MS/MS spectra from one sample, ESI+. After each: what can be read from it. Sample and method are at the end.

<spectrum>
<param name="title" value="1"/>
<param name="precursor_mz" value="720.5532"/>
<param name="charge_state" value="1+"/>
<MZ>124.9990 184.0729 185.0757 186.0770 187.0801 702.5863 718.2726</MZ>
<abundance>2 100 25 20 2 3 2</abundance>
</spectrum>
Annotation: PC 31:0, C39H78NO8P, [M+H]+; phosphatidylcholine by its class-specific fragments. Retention time: 379 s.
Assigned peaks: 184.0729 C5H15NO4P+

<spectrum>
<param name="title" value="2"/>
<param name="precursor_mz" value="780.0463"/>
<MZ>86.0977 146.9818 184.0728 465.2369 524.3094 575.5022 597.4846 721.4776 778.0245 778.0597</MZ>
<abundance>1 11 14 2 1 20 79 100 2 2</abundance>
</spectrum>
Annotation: No confident match or formula. Retention time: 382 s.

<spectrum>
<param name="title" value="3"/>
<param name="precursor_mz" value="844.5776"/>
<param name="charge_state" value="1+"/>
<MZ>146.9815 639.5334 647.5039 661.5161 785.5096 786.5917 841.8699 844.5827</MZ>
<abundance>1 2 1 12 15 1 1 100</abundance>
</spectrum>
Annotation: Tentative composition C47H84NNaO8P+. Retention time: 405 s.
Assigned peaks: 844.5827 precursor; 785.5096 C44H75NaO8P+ loss of C3H9N; 146.9815 C2H5NaO4P+

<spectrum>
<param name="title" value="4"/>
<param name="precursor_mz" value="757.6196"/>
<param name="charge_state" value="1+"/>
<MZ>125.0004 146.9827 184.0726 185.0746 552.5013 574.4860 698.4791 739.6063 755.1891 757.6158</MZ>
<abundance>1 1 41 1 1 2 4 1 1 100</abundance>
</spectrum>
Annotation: [M+H]+ of SM 38:2;O2, C43H85N2O6P (rule-based lipid annotation). Retention time: 412 s.
Assigned peaks: 757.6158 precursor; 184.0726 C5H15NO4P+

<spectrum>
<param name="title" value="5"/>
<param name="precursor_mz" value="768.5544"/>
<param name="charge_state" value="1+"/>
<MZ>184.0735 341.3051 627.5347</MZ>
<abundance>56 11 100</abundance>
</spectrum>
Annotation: Composition C43H79NO8P+; not identified further. Likely class: Glycerophospholipids. Retention time: 422 s.
Assigned peaks: 627.5347 C41H71O4+; 341.3051 C21H41O3+; 184.0735 C5H15NO4P+

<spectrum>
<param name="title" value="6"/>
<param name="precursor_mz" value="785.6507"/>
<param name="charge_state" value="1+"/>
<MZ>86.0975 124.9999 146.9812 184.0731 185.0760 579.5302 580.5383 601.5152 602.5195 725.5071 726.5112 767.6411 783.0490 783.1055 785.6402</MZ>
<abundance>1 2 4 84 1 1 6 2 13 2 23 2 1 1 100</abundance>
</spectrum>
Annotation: [M+H]+ of SM 40:2;O2, C45H89N2O6P. Retention time: 440 s.
Assigned peaks: 184.0731 C5H15NO4P+

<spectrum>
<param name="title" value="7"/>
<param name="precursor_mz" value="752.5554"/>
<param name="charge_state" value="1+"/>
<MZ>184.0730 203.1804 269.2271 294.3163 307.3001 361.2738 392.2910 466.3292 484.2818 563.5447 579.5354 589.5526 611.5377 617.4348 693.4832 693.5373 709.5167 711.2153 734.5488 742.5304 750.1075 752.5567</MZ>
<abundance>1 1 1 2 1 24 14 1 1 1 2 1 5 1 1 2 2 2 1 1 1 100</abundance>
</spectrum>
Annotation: Composition C43H79NO7P+; not identified further. Likely class: Glycerophospholipids. Retention time: 443 s.
Assigned peaks: 752.5567 precursor; 734.5488 C43H77NO6P+ loss of H2O; 709.5167 C41H74O7P+ loss of C2H5N; 611.5377 C41H71O3+; 579.5354 C37H71O4+; 484.2818 C25H43NO6P+; 392.2910 C20H43NO4P+; 361.2738 C23H37O3+; 294.3163 C20H40N+; 269.2271 C20H29+; 184.0730 C5H15NO4P+

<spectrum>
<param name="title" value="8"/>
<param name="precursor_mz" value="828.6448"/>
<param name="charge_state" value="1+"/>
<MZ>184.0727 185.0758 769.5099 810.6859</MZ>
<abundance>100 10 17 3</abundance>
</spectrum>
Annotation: Ion C47H91NO8P+, likely [M+H]+ of C47H90NO8P; structure open. Likely class: Glycerophospholipids. Retention time: 484 s.
Assigned peaks: 184.0727 C5H15NO4P+

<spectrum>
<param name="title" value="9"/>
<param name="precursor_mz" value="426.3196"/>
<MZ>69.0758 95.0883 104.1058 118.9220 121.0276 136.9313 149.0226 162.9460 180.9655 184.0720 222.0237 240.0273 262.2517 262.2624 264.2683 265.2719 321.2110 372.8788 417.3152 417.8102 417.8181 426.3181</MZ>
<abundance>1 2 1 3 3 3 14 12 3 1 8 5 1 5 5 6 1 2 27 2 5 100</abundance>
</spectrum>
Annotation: Not annotated. Retention time: 485 s.

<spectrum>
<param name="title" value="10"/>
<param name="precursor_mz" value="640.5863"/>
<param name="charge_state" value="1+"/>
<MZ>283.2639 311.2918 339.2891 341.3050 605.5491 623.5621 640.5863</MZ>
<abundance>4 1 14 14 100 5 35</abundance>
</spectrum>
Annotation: Ion C39H78NO5+, likely [M+NH4]+ of C39H74O5; structure open. Likely class: Glycerolipids. Retention time: 511 s.
Assigned peaks: 640.5863 precursor; 623.5621 C39H75O5+ loss of NH3; 605.5491 C39H73O4+ loss of H2O + NH3; 341.3050 C21H41O3+; 339.2891 C21H39O3+

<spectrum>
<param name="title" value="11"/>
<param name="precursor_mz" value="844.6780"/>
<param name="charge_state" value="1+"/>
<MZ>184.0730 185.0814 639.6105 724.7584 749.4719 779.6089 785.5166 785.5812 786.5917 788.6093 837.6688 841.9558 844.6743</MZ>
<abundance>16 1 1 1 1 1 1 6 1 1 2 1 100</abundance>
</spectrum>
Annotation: PC 40:1, C48H94NO8P, [M+H]+; phosphatidylcholine by its class-specific fragments. Retention time: 525 s.
Assigned peaks: 844.6743 precursor; 184.0730 C5H15NO4P+

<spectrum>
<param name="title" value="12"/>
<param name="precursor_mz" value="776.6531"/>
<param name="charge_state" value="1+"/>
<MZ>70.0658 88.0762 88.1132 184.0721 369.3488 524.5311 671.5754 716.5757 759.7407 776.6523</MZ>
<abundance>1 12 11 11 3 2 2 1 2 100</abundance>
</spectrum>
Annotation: ether phosphatidylcholine; PC O-36:0; C44H90NO7P; [M+H]+. Retention time: 553 s.
Assigned peaks: 776.6523 precursor; 671.5754 C40H80O5P+; 369.3488 C27H45+; 184.0721 C5H15NO4P+; 88.1132 C5H14N+; 88.0762 C4H10NO+; 70.0658 C4H8N+

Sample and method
Organism or sample type: Ovis aries
Run details: treatment: gestational BPA; material: plasma; dose: low
Study: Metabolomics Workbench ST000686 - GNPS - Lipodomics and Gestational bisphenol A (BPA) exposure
